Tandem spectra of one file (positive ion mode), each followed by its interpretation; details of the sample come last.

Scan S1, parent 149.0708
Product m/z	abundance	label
88.073	1
93.070	2	C7H9+ (CN2O lost)
96.995	1
105.034	21	C7H5O+ (CH4N2 lost)
106.065	2	C7H8N+ (HNCO lost)
106.108	1
107.085	1
121.028	3
121.077	5	C7H9N2+ (CO lost)
134.048	4	C7H6N2O+•
149.071	100	C8H9N2O+ precursor
Ion C8H9N2O+, likely [M+H]+ of C8H8N2O; structure open. Confidence 0.91. Retention 2.9 min.
Candidates for C8H8N2O [M+H]+, with the chance of each: 0.28 5-methyl-1,3-dihydrobenzimidazol-2-one, Cc1ccc2[nH]c(=O)[nH]c2c1; 0.05 4-methyl-1,3-dihydrobenzimidazol-2-one, Cc1cccc2[nH]c(=O)[nH]c12; 0.67 none of these

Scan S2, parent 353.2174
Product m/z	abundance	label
73.065	5	C4H9O+
87.044	23	C4H7O2+
89.060	100	C4H9O2+
107.070	4	C4H11O3+
131.071	3
133.086	43	C6H13O3+
177.112	4	C8H17O4+
320.132	2
The ion is C16H33O8+. Confidence 1.00. Retention 2.9 min.
Candidates, with the chance of each: 0.40 Octaethylene glycol, OCCOCCOCCOCCOCCOCCOCCOCCO as [M+H-H2O]+; 0.39 1,4,7,10,13,16,19,22-octaoxacyclotetracosane, C1COCCOCCOCCOCCOCCOCCOCCO1 as [M+H]+; 0.21 none of these

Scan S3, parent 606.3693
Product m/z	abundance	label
59.050	3
80.107	2
87.044	100	C4H7O2+
89.060	55	C4H9O2+
103.039	3
113.060	5	C6H9O2+
130.000	2
131.071	4
133.086	28	C6H13O3+
168.100	2
175.098	2
177.112	7	C8H17O4+
550.896	3
Ion C26H56NO14+, likely [M+NH4]+ of C26H52O14; structure open. Confidence 0.99. Retention 3.4 min.
Candidates for C26H52O14 [M+NH4]+, with the chance of each: 0.23 CC(=O)OCCOCCOCCOCCOCCOCCOCCOCCOCCOCCOCCOCCO (in silico); 0.77 none of these

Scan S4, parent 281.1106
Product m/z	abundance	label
91.055	2	C7H7+
115.054	4	C9H7+
117.070	18	C9H9+
163.032	13	C8H7N2S+
164.040	11	C8H8N2S+•
165.048	10	C8H9N2S+
178.175	1
193.084	4
210.907	1
281.111	100	C17H17N2S+ precursor
The ion is C17H17N2S+. Confidence 0.99. Retention 3.7 min.

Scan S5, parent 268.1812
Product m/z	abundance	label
94.065	1	C6H8N+
120.080	2	C8H10N+
122.096	25	C8H12N+
130.065	20	C9H8N+
132.068	1
147.092	10	C9H11N2+
158.097	1
251.154	4	C17H19N2+ (NH3 lost)
268.181	100	C17H22N3+ precursor
Ion C17H22N3+, likely [M+H]+ of C17H21N3; structure open. Likely class: Benzene and substituted derivatives. Confidence 0.98. Retention 4.0 min.

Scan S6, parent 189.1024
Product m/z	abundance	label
105.069	2
133.076	58	C8H9N2+ (C3H4O lost)
133.864	2
143.086	3
146.095	2
147.044	2
147.055	2
147.091	3	C9H11N2+ (C2H2O lost)
148.063	17	C8H8N2O+•
161.071	10	C9H9N2O+ (C2H4 lost)
161.095	2
161.108	6	C10H13N2+ (CO lost)
189.102	100	C11H13N2O+ precursor
Ion C11H13N2O+, likely [M+H]+ of C11H12N2O; structure open. Confidence 0.73. Retention 4.1 min.
Candidates for C11H12N2O [M+H]+, with the chance of each: 0.10 1-methyl-3-prop-2-enylbenzimidazol-2-one, C=CCn1c(=O)n(C)c2ccccc21; 0.90 none of these

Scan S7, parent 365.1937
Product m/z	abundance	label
109.101	6	C8H13+
123.042	16	C5H8NaO2+
137.057	14	C6H10NaO2+
165.048	14
193.084	100	C9H14NaO3+
247.131	13	C13H20NaO3+
251.125	77	C12H20NaO4+
265.142	18	C13H22NaO4+
365.193	97	C18H30NaO6+ precursor
Ion C18H30NaO6+, likely [M+Na]+ of C18H30O6; structure open. Confidence 0.98. Retention 4.2 min.

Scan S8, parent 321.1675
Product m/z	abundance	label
63.920	2
79.878	2
95.936	2
233.151	45	C13H22NaO2+ (C3H4O3 lost)
259.167	9	C15H24NaO2+ (CH2O3 lost)
275.163	14	C15H24NaO3+ (CH2O2 lost)
292.341	3
303.155	13
311.265	2
321.167	100	C16H26NaO5+ precursor
Ion C16H26NaO5+, likely [M+Na]+ of C16H26O5; structure open. Confidence 0.98. Retention 4.2 min.
Candidates for C16H26O5 [M+Na]+, with the chance of each: 0.20 CC1CCC2(C)C(C)C(O)OC3OC4(C)CCC1C32OO4; 0.05 CC1CCC2C(C)C(O)OC3OC4(C)CCC1C32COO4; 0.05 CC1CCC2C(C)C(O)OC3OC4(C)CCCC1C32OO4; 0.70 none of these

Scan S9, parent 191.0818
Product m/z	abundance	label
56.965	3
79.055	5	C6H7+
106.065	24	C7H8N+ (C3H3NO2 lost)
112.015	2
121.102	4
132.068	4
133.018	3
135.081	2
135.117	3
147.092	100	C9H11N2+ (CO2 lost)
149.096	5
149.133	3
163.113	3
167.977	3
191.082	72	C10H11N2O2+ precursor
Ion C10H11N2O2+, likely [M+H]+ of C10H10N2O2; structure open. Confidence 0.97. Retention 4.2 min.
Candidates for C10H10N2O2 [M+H]+, with the chance of each: 0.11 2,7-dimethyl-3H-benzimidazole-5-carboxylic acid, Cc1nc2c(C)cc(C(=O)O)cc2[nH]1; 0.06 1,6-dimethylpyrrolo[2,3-b]pyridine-3-carboxylic acid, Cc1ccc2c(C(=O)O)cn(C)c2n1; 0.03 1,2-dimethylbenzimidazole-5-carboxylic acid, Cc1nc2cc(C(=O)O)ccc2n1C; 0.80 none of these

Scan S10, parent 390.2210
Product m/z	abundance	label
63.972	6
76.086	7
112.981	8	C3HN2OS+
164.040	31	C8H8N2S+•
165.048	57	C8H9N2S+
355.184	50	C21H27N2OS+ (H2O + NH3 lost)
372.210	100	C21H30N3OS+ (H2O lost)
373.195	44	C21H29N2O2S+ (NH3 lost)
390.221	96	C21H32N3O2S+ precursor
The ion is C21H32N3O2S+. Confidence 0.96. Retention 4.7 min.

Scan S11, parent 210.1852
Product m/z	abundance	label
56.050	7	C3H6N+
69.070	5	C5H9+
81.070	17	C6H9+
83.086	6	C6H11+
87.930	5
95.086	18	C7H11+
107.085	6	C8H11+
109.101	9	C8H13+
210.185	100	C13H24NO+ precursor
The ion is C13H24NO+. Confidence 1.00. Retention 4.7 min.

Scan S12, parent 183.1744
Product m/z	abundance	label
55.055	5	C4H7+
57.070	32	C4H9+
67.055	7	C5H7+
69.070	9	C5H9+
71.050	4
71.086	4	C5H11+
77.985	4
81.070	12	C6H9+
83.086	8	C6H11+
85.065	5	C5H9O+ (C7H14 lost)
85.101	100	C6H13+ (C6H10O lost)
95.049	7
95.086	30	C7H11+ (C5H12O lost)
109.101	15	C8H13+ (C4H10O lost)
113.096	96	C7H13O+ (C5H10 lost)
113.963	7
118.967	10
123.044	9
131.975	12
151.039	16
165.165	5
183.174	30	C12H23O+ precursor
The ion is C12H23O+. Confidence 1.00. Retention 5.2 min.

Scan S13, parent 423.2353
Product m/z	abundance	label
123.042	5	C5H8NaO2+
195.099	15	C9H16NaO3+
251.126	14	C12H20NaO4+
333.003	7
416.934	7
423.235	100	C21H36NaO7+ precursor
The ion is C21H36NaO7+. Confidence 0.97. Retention 5.3 min.

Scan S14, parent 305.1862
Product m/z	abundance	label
57.070	7	C4H9+
90.977	1
150.055	8	C8H8NO2+
206.117	11	C12H16NO2+ (C5H9NO lost)
233.153	7	C15H21O2+ (C2H4N2O lost)
235.170	1
262.180	100	C16H24NO2+ (HNCO lost)
305.186	21	C17H25N2O3+ precursor
C17H25N2O3+ fits the precursor and fragments; [M+H]+ of C17H24N2O3. Structure not assigned. Retention 5.3 min.

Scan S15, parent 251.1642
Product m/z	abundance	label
57.070	81	C4H9+ (*C(C)(C)C)
95.049	2	C6H7O+
135.080	2
139.039	23	C7H7O3+
177.091	2	C11H13O2+ (C4H10O lost)
195.102	100	C11H15O3+ (*c1cc(C(=O)O)cc(C(C)(C)C)c1O)
233.154	2	C15H21O2+ (H2O lost)
251.164	92	C15H23O3+ precursor
[M+H]+ of 3,5-Di-Tert-Butyl-4-Hydroxybenzoic Acid (C15H22O3); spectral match. c1(C(=O)O)cc(C(C)(C)C)c(O)c(C(C)(C)C)c1. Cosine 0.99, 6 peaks. Retention 5.6 min.

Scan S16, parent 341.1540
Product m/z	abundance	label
91.054	9	C7H7+
105.070	100	C8H9+
121.065	8	C8H9O+
191.085	6	C15H11+
204.093	5
217.101	21	C17H13+
218.073	13	C16H10O+•
219.082	9
219.117	12	C17H15+
220.765	5
221.097	6	C16H13O+
232.090	8
245.097	46	C18H13O+ (C6H8O lost)
265.243	4
281.134	6
295.149	11	C23H19+ (CH2O2 lost)
305.134	10
323.143	59	C24H19O+ (H2O lost)
The ion is C24H21O2+. Confidence 0.99. Retention 6.2 min.

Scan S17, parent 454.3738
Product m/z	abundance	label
57.070	74	C4H9+
69.070	7	C5H9+
71.086	88	C5H11+
81.070	8	C6H9+
83.086	37	C6H11+
85.101	100	C6H13+
89.060	84	C4H9O2+
95.102	4
97.101	6	C7H13+
107.070	7	C4H11O3+
133.086	77	C6H13O3+
141.164	6	C10H21+
155.070	6	C8H11O3+
160.080	4
163.134	6	C8H19O3+
177.112	14	C8H17O4+
199.205	5	C13H27O+
239.149	24	C10H23O6+
319.199	6
337.271	4
361.411	4
437.351	8
Ion C23H52NO7+, likely [M+NH4]+ of C23H48O7; structure open. Likely class: Organooxygen compounds. Confidence 0.99. Retention 6.4 min.
Candidates for C23H48O7 [M+NH4]+, with the chance of each: 0.17 CCCCCCCCCCOCC(C)OCCOCCOCCOCCOCCO (in silico); 0.83 none of these

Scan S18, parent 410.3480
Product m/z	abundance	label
57.070	84	C4H9+
69.070	5	C5H9+
71.086	89	C5H11+
83.086	38	C6H11+
85.101	100	C6H13+
89.060	65
95.915	5
97.101	7	C7H13+
99.117	8	C7H15+
133.086	24
177.112	21
179.791	6
195.123	21	C8H19O5+
316.108	5
319.847	6
393.321	16	C21H45O6+ (NH3 lost)
Ion C21H48NO6+, likely [M+NH4]+ of C21H44O6; structure open. Likely class: Organooxygen compounds. Confidence 0.99. Retention 6.4 min.
Candidates for C21H44O6 [M+NH4]+, with the chance of each: 0.09 CCCCCCCCCCOCC(C)OCCOCCOCCOCCO (in silico); 0.05 CCCCCCCCCCOCCCOCCOCCOCCOCCO (in silico); 0.86 none of these

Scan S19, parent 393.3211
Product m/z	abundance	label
57.070	78	C4H9+
69.070	9	C5H9+
71.086	97	C5H11+
81.070	5	C6H9+
83.086	48	C6H11+
85.101	100	C6H13+
85.912	5
89.060	60
97.101	9	C7H13+
133.086	15
177.112	9
195.122	14	C8H19O5+
The ion is C21H45O6+. Likely class: Organooxygen compounds. Confidence 1.00. Retention 6.5 min.

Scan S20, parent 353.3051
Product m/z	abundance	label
55.055	8	C4H7+
67.055	25	C5H7+
69.070	17	C5H9+
81.070	50	C6H9+
83.086	15	C6H11+
90.976	6
93.070	15	C7H9+
95.085	60	C7H11+
97.101	10	C7H13+
107.085	14	C8H11+
109.101	31	C8H13+
111.080	8	C7H11O+
121.101	24	C9H13+
123.116	15	C9H15+
133.101	7
135.117	18	C10H15+
145.101	6
149.133	9	C11H17+
299.274	22
317.283	32	C22H37O+ (2 H2O lost)
335.294	100	C22H39O2+ (H2O lost)
353.306	13	C22H41O3+ precursor
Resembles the [M+H]+ spectrum of FA 22:1 (m/z 339.3258); the precursor differs by +O -H2. That gives C22H40O3 ([M+H]+). Treat the relationship as a lead only. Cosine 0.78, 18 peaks. Retention 6.6 min.

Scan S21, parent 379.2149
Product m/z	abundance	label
55.018	5	C3H3O+
57.070	7	C4H9+
71.086	5	C5H11+
73.029	7	C3H5O2+
74.990	3
85.101	3
102.985	39	C3H3O2S+
120.995	100	C3H5O3S+
193.016	10	C6H9O5S+
211.027	3
Ion C18H35O6S+, likely [M+H]+ of C18H34O6S; structure open. Likely class: Carboxylic acids and derivatives. Confidence 0.91. Retention 7.0 min.
Candidates for C18H34O6S [M+H]+, with the chance of each: 0.22 CCCCCCCCCCCCOC(=O)CCS(=O)(=O)CCC(=O)O (in silico); 0.78 none of these

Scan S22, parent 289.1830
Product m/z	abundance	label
55.018	13	C3H3O+
55.055	6	C4H7+
57.070	73	C4H9+
69.070	9	C5H9+
71.086	44	C5H11+
74.990	22	C2H3OS+
83.086	9	C6H11+
85.101	21	C6H13+
90.977	14
97.101	10	C7H13+
99.946	6
102.985	99	C3H3O2S+
120.995	100	C3H5O3S+
139.120	7
159.187	6
167.215	6
Tentative composition C15H29O3S+. Confidence 0.79. Retention 7.0 min.

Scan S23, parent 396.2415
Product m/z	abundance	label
55.018	4
57.070	6	C4H9+
71.086	5	C5H11+
73.029	7	C3H5O2+
74.990	1
85.101	3
102.985	23	C3H3O2S+
120.995	100	C3H5O3S+
193.016	23	C6H9O5S+
211.027	8	C6H11O6S+
Ion C18H38NO6S+, likely [M+NH4]+ of C18H34O6S; structure open. Confidence 0.96. Retention 7.1 min.
Candidates for C18H34O6S [M+NH4]+, with the chance of each: 0.17 CCCCCCCCCCCCOC(=O)CCS(=O)(=O)CCC(=O)O (in silico); 0.83 none of these

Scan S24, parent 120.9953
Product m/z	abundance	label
50.951	4
55.018	100	C3H3O+ (H2O2S lost)
70.942	12
74.990	84	C2H3OS+ (CH2O2 lost)
79.054	10
90.997	5
93.000	11	C2H5O2S+ (CO lost)
93.070	21
95.049	5
102.985	98	C3H3O2S+ (H2O lost)
105.070	18
119.085	6
120.995	7	C3H5O3S+ precursor
Ion C3H5O3S+, likely [M+H]+ of C3H4O3S; structure open. Confidence 0.93. Retention 7.1 min.

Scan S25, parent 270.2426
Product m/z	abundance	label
56.050	1
57.034	4
57.070	20	C4H9+
71.086	12	C5H11+
84.045	12	C4H6NO+
85.028	100	C4H5O2+
85.101	8	C6H13+
102.055	59	C4H8NO2+
115.093	2
270.242	5	C16H32NO2+ precursor
Ion C16H32NO2+, likely [M+H]+ of C16H31NO2; structure open. Likely class: Fatty Acyls. Confidence 0.91. Retention 7.1 min.

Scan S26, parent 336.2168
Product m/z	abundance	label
64.978	3
70.021	2
80.050	5	C5H6N+
96.044	4	C5H6NO+
106.030	2
124.039	83	C6H6NO2+
168.029	100	C7H6NO4+
228.839	3
336.218	65	C19H30NO4+ precursor
The ion is C19H30NO4+. Likely class: Pyridines and derivatives. Confidence 0.99. Retention 7.1 min.

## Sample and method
Source given for the study: environmental samples
Mass spectrometer: Q Exactive
Method: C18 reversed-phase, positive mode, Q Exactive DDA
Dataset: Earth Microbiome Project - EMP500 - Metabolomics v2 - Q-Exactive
